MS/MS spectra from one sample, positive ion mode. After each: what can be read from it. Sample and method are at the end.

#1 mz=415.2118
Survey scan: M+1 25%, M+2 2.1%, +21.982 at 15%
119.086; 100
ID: Composition C24H31O6+; not identified further. (p = 0.95). Eluted at 19.0 min. Energy setting: 25.
Structure candidates, most likely first: Dimethyldibenzylidene sorbitol, Cc1ccc(C2OC3COC(c4ccc(C)c(C)c4)OC3C(C(O)CO)O2)cc1C as [M+H]+ (0.25); CCc1ccc(C2OC3COC(c4ccc(CC)cc4)OC3C(C(O)CO)O2)cc1 as [M+H]+ (0.07); Schizandrin, COc1cc2c(c(OC)c1OC)-c1c(cc(OC)c(OC)c1OC)CC(C)(O)C(C)C2 as [M+H-H2O]+ (0.05); none of these (0.63)
Peaks: 119.086 C9H11+

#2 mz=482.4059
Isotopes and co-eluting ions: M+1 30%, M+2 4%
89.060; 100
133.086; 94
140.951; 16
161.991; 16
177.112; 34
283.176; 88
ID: Ion C25H56NO7+, likely [M+NH4]+ of C25H52O7; structure open. Class: Organooxygen compounds. (p = 0.93). Eluted at 19.0 min. Energy setting: 25.
Structure candidates for C25H52O7 [M+NH4]+, most likely first: CCCCCCCCCCCCCOCCOCCOCCOCCOCCOCCO (0.28); CCCCCCCCCCCC(C)OCCOCCOCCOCCOCCOCCO (in silico) (0.06); none of these (0.66)
Peaks: 283.176 C12H27O7+

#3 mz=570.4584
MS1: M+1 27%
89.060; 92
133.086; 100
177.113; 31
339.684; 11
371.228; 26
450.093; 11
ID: Ion C29H64NO9+, likely [M+NH4]+ of C29H60O9; structure open. Class: Organooxygen compounds. (p = 0.95). Eluted at 19.0 min. Energy setting: 25.
Structure candidates for C29H60O9 [M+NH4]+, most likely first: CCCCCCCCCCCC(C)OCCOCCOCCOCCOCCOCCOCCOCCO (0.26); CCCCCCCCCCCCCOCCOCCOCCOCCOCCOCCOCCOCCO (0.14); CCCCCCCCCCC(CC)OCCOCCOCCOCCOCCOCCOCCOCCO (in silico) (0.04); CCCCCCC(CCCCCC)OCCOCCOCCOCCOCCOCCOCCOCCO (in silico) (0.03); none of these (0.53)
Peaks: 371.228 C16H35O9+; 177.113 C8H17O4+; 133.086 C6H13O3+; 89.060 C4H9O2+

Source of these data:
Organism: Homo sapiens
MS platform: Thermo Q Exactive Orbitrap
Run details: extract: methanol-chloroform lipid extraction; medium: DMEM with 10% fetal bovine serum; genotype: STBD1 knockdown (shSTBD1); strain: RCC4; method: positive ion mode; material: renal cancer cells
Dataset: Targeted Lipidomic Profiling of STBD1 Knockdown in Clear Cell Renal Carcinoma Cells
